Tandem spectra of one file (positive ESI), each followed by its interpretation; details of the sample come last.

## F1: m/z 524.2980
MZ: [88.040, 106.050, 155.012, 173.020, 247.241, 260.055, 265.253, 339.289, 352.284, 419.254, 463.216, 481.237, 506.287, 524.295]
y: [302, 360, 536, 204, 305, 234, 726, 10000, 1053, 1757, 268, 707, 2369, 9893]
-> [M+H]+ of C24H46NO9P. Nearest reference: LPS 18:1; the fit is partial. The chain is known only by its carbons and double bonds. Compound class: lysophosphatidylserine. It comes off at 82 s.
Assigned peaks: m/z 524.295 precursor; m/z 506.287 C24H45NO8P+; m/z 419.254 C21H40O6P+; m/z 352.284 C21H38NO3+; m/z 339.289 C21H39O3+; m/z 265.253 C18H33O+; m/z 106.050 C3H8NO3+; m/z 88.040 C3H6NO2+

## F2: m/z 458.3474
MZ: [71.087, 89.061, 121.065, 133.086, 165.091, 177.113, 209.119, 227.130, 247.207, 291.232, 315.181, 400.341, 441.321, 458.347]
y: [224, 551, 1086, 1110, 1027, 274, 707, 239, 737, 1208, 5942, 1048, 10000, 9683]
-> C25H48NO6+; most likely C25H44O6 as [M+NH4]+. No structure assigned. Class: Benzene and substituted derivatives. It comes off at 100 s.
Assigned peaks: m/z 458.347 precursor; m/z 441.321 C25H45O6+; m/z 400.341 C23H46NO4+; m/z 315.181 C16H27O6+; m/z 247.207 C17H27O+; m/z 209.119 C12H17O3+; m/z 165.091 C10H13O2+; m/z 121.065 C8H9O+
Possible structures for C25H44O6 [M+NH4]+ (probability): 0.50 CCCCCCC(C)(C)c1ccc(OCCOCCOCCOCCOCCO)cc1; 0.06 CCCCCCCCCc1ccc(OCCOCCOCCOCCOCCO)cc1; 0.04 CCC(C)CCC(CC)c1ccc(OCCOCCOCCOCCOCCO)cc1; 0.04 CCCCCC(C)(CC)c1ccc(OCCOCCOCCOCCOCCO)cc1; 0.36 other

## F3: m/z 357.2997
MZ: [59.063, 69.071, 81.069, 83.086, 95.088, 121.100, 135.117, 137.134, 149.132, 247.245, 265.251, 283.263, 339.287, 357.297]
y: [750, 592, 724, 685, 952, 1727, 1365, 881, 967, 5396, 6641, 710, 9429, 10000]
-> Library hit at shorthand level: MG 18:1 | C21H40O4 | [M+H]+. Double-bond position and branching are not determined. Belongs to monoacylglycerol. It comes off at 174 s.
Assigned peaks: m/z 357.297 precursor; m/z 283.263 C18H35O2+; m/z 265.251 C18H33O+; m/z 149.132 C11H17+; m/z 135.117 C10H15+; m/z 83.086 C6H11+; m/z 81.069 C6H9+

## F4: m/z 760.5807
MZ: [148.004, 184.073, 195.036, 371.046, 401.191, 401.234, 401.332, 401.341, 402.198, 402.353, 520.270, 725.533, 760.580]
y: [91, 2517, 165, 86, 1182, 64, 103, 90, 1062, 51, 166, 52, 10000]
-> Lipid: PC 34:1 (C42H82NO8P, [M+H]+). Only the total of carbons and double bonds is known. It comes off at 216 s.
Assigned peaks: m/z 760.580 precursor; m/z 184.073 C5H15NO4P+

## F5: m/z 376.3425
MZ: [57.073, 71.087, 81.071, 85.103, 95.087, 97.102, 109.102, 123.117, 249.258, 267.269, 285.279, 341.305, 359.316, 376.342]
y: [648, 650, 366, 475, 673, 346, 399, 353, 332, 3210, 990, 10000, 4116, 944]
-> The ion is C21H46NO4+. Class: Glycerolipids. It comes off at 219 s.
Assigned peaks: m/z 376.342 precursor; m/z 359.316 C21H43O4+; m/z 341.305 C21H41O3+; m/z 285.279 C18H37O2+; m/z 267.269 C18H35O+; m/z 95.087 C7H11+; m/z 85.103 C6H13+

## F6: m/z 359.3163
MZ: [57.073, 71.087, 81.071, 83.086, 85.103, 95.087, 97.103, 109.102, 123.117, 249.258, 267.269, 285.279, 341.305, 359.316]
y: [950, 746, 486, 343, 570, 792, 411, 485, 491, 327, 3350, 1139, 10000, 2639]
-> [M+H]+ of C21H42O4. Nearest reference: MG 18:0; the fit is partial. Branching and the place of the chain on the backbone are not determined. Belongs to monoacylglycerol. It comes off at 224 s.
Assigned peaks: m/z 359.316 precursor; m/z 341.305 C21H41O3+; m/z 285.279 C18H37O2+; m/z 267.269 C18H35O+; m/z 249.258 C18H33+; m/z 123.117 C9H15+; m/z 109.102 C8H13+; m/z 95.087 C7H11+; m/z 83.086 C6H11+; m/z 81.071 C6H9+

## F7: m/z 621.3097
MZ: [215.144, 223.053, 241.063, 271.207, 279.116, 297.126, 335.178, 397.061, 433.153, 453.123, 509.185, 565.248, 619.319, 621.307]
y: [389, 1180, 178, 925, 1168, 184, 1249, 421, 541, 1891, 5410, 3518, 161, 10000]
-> C33H51O7P2+; most likely C33H50O7P2 as [M+H]+. No structure assigned. Class: Benzene and substituted derivatives. It comes off at 286 s.
Assigned peaks: m/z 621.307 precursor; m/z 565.248 C29H43O7P2+; m/z 509.185 C25H35O7P2+; m/z 453.123 C21H27O7P2+; m/z 433.153 C19H31O7P2+; m/z 397.061 C17H19O7P2+; m/z 271.207 C19H27O+; m/z 215.144 C15H19O+
Possible structures for C33H50O7P2 [M+H]+ (probability): 0.30 CC(C)(C)c1ccc(OP2OCC3(CO2)COP(=O)(Oc2ccc(C(C)(C)C)cc2C(C)(C)C)OC3)c(C(C)(C)C)c1; 0.04 CC(C)(C)c1ccc(OP2(=O)OCC3(CO2)COP(=O)(c2ccc(C(C)(C)C)cc2C(C)(C)C)OC3)c(C(C)(C)C)c1 (in silico); 0.66 other

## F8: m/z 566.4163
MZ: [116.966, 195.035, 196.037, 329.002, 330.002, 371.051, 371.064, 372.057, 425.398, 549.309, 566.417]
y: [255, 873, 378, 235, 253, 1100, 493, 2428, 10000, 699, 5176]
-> LPE 24:0, C29H60NO7P, [M+H]+; lysophosphatidylethanolamine by its class-specific fragments. Branching and the place of the chain on the backbone are not determined. It comes off at 312 s.
Assigned peaks: m/z 566.417 precursor; m/z 425.398 C27H53O3+

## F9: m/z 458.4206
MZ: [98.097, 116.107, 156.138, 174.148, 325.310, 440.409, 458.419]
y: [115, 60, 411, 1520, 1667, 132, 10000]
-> C27H56NO4+; most likely C27H55NO4 as [M+H]+. No structure assigned. Class: Fatty Acyls. It comes off at 316 s.
Assigned peaks: m/z 458.419 precursor; m/z 440.409 C27H54NO3+; m/z 325.310 C21H41O2+; m/z 174.148 C9H20NO2+; m/z 156.138 C9H18NO+; m/z 98.097 C6H12N+
Possible structures for C27H55NO4 [M+H]+ (probability): 0.10 CCCCCCCCCCCCCCCCCC(=O)OC(C)CN(CC(C)O)CC(C)O (in silico); 0.90 other

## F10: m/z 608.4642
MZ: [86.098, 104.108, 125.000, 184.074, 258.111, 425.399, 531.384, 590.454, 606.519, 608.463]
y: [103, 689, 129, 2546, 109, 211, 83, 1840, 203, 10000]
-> LPC 24:0, C32H66NO7P, [M+H]+; lysophosphatidylcholine by its class-specific fragments. It comes off at 321 s.
Assigned peaks: m/z 608.463 precursor; m/z 590.454 C32H65NO6P+; m/z 425.399 C27H53O3+; m/z 258.111 C8H21NO6P+; m/z 184.074 C5H15NO4P+; m/z 125.000 C2H6O4P+; m/z 104.108 C5H14NO+

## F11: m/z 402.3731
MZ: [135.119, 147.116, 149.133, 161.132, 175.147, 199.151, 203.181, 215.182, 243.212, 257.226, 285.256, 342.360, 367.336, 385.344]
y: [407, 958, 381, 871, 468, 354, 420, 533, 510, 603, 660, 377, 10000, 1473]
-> The ion is C27H48NO+. Class: Steroids and steroid derivatives. It comes off at 326 s.
Assigned peaks: m/z 367.336 C27H43+; m/z 257.226 C19H29+; m/z 243.212 C18H27+; m/z 203.181 C15H23+; m/z 161.132 C12H17+; m/z 147.116 C11H15+

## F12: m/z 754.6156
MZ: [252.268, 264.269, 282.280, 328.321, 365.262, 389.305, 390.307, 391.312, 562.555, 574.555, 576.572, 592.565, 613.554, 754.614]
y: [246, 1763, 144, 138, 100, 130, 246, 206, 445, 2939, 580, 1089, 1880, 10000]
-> Head-group and chain ions give hexosylceramide: HexCer 18:1;O2/20:1, C44H83NO8, [M+H]+. It comes off at 437 s.
Assigned peaks: m/z 754.614 precursor; m/z 613.554 C41H73O3+; m/z 592.565 C38H74NO3+; m/z 576.572 C38H74NO2+; m/z 574.555 C38H72NO2+; m/z 562.555 C37H72NO2+; m/z 389.305 C25H41O3+; m/z 328.321 C20H42NO2+; m/z 282.280 C18H36NO+; m/z 264.269 C18H34N+; m/z 252.268 C17H34N+

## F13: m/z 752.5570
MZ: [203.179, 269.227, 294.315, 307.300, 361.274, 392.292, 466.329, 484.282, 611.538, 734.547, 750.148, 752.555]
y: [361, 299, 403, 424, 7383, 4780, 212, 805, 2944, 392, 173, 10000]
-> Lipid PE O-38:5 (C43H78NO7P, [M+H]+); chains and positions are not fixed. It comes off at 446 s.
Assigned peaks: m/z 752.555 precursor; m/z 734.547 C43H77NO6P+; m/z 611.538 C41H71O3+; m/z 484.282 C25H43NO6P+; m/z 392.292 C20H43NO4P+; m/z 361.274 C23H37O3+; m/z 307.300 C21H39O+; m/z 294.315 C20H40N+; m/z 269.227 C20H29+; m/z 203.179 C15H23+

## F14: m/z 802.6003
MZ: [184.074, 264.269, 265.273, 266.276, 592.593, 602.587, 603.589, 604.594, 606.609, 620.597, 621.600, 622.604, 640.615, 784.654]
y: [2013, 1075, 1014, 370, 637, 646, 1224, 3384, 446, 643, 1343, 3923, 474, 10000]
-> No annotation. It comes off at 469 s.

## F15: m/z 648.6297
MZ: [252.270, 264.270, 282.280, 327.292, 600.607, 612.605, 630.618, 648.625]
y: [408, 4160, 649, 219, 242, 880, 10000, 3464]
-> Level 3: Cer 18:1;O2/24:1 | C42H81NO3 | [M+H]+. Double-bond positions are not determined. It comes off at 479 s.
Assigned peaks: m/z 648.625 precursor; m/z 630.618 C42H80NO2+; m/z 612.605 C42H78NO+; m/z 282.280 C18H36NO+; m/z 264.270 C18H34N+; m/z 252.270 C17H34N+

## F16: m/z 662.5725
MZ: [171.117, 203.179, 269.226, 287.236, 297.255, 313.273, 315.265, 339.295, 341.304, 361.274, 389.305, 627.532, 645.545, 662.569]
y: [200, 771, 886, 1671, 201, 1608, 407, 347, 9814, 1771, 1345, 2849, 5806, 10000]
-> DG 38:4, C41H72O5, [M+NH4]+; diacylglycerol by its class-specific fragments. It comes off at 482 s.
Assigned peaks: m/z 662.569 precursor; m/z 645.545 C41H73O5+; m/z 627.532 C41H71O4+; m/z 389.305 C25H41O3+; m/z 361.274 C23H37O3+; m/z 341.304 C21H41O3+; m/z 313.273 C19H37O3+; m/z 287.236 C20H31O+; m/z 269.226 C20H29+; m/z 203.179 C15H23+

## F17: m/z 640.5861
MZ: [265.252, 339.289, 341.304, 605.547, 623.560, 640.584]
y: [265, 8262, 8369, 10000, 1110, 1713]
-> DG 18:0_18:1, C39H74O5, [M+NH4]+; diacylglycerol by its class-specific fragments. It comes off at 509 s.
Assigned peaks: m/z 640.584 precursor; m/z 623.560 C39H75O5+; m/z 605.547 C39H73O4+; m/z 341.304 C21H41O3+; m/z 339.289 C21H39O3+

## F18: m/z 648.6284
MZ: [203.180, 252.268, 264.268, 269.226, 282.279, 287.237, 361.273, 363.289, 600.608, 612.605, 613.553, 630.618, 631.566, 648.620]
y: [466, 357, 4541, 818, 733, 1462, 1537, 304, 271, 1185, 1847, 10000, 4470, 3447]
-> ceramide; Cer 18:1;O2/24:1; C42H81NO3; [M+H]+. Double-bond positions are not determined. It comes off at 514 s.
Assigned peaks: m/z 630.618 C42H80NO2+; m/z 612.605 C42H78NO+; m/z 287.237 C20H31O+; m/z 282.279 C18H36NO+; m/z 269.226 C20H29+; m/z 264.268 C18H34N+; m/z 203.180 C15H23+

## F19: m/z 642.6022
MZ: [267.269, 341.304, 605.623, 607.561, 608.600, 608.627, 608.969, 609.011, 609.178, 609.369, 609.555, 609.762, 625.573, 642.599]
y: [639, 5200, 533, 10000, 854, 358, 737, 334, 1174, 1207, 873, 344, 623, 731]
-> diacylglycerol; DG 18:0_18:0; C39H76O5; [M+NH4]+. Branching and the place of the chain on the backbone are not determined. It comes off at 540 s.
Assigned peaks: m/z 642.599 precursor; m/z 625.573 C39H77O5+; m/z 341.304 C21H41O3+; m/z 267.269 C18H35O+

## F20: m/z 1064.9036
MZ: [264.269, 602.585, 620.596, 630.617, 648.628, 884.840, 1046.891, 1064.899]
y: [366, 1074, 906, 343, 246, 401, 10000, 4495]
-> C64H122NO10+; most likely C64H121NO10 as [M+H]+. No structure assigned. Class: Sphingolipids. It comes off at 595 s.
Assigned peaks: m/z 1064.899 precursor; m/z 1046.891 C64H120NO9+; m/z 884.840 C58H110NO4+; m/z 620.596 C40H78NO3+; m/z 602.585 C40H76NO2+
Possible structures for C64H121NO10 [M+H]+ (probability): 0.29 CCCCCCC=CCCCCCCCCCC(=O)OC1C(OCC(NC(=O)C(O)CCCCCCCCCCCCCCCCCCCC)C(O)C=CCCCCCCCCCCCCC)OC(CO)C(O)C1O; 0.71 other

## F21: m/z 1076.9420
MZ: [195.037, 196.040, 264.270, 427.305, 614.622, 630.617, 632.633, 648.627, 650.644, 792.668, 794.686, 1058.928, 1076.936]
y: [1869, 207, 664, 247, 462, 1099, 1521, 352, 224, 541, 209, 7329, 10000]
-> Lipid HexCer 60:3;O3 (C66H125NO9, [M+H]+); chains and positions are not fixed. It comes off at 616 s.
Assigned peaks: m/z 1076.936 precursor; m/z 1058.928 C66H124NO8+; m/z 792.668 C48H90NO7+; m/z 648.627 C42H82NO3+; m/z 632.633 C42H82NO2+; m/z 630.617 C42H80NO2+; m/z 614.622 C42H80NO+; m/z 264.270 C18H34N+

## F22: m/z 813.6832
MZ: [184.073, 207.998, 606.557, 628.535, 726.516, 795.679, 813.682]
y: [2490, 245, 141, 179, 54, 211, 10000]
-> sphingomyelin; SM 42:2;O2; C47H93N2O6P; [M+H]+. Only the total of carbons and double bonds is known. It comes off at 981 s.
Assigned peaks: m/z 813.682 precursor; m/z 795.679 C47H92N2O5P+; m/z 606.557 C35H77NO4P+; m/z 184.073 C5H15NO4P+

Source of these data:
Organism or sample type: Mus musculus
Study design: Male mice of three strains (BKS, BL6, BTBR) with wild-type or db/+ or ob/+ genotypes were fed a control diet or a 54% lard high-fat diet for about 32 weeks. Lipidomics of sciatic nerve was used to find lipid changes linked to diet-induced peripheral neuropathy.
Time: 36 weeks of age
Strain: BKS (C57BLKS/J)
Material: sciatic nerve
Genotype: wild type
Method: QTOF positive mode
Treatment: high-fat diet (54% kcal lard)
Title: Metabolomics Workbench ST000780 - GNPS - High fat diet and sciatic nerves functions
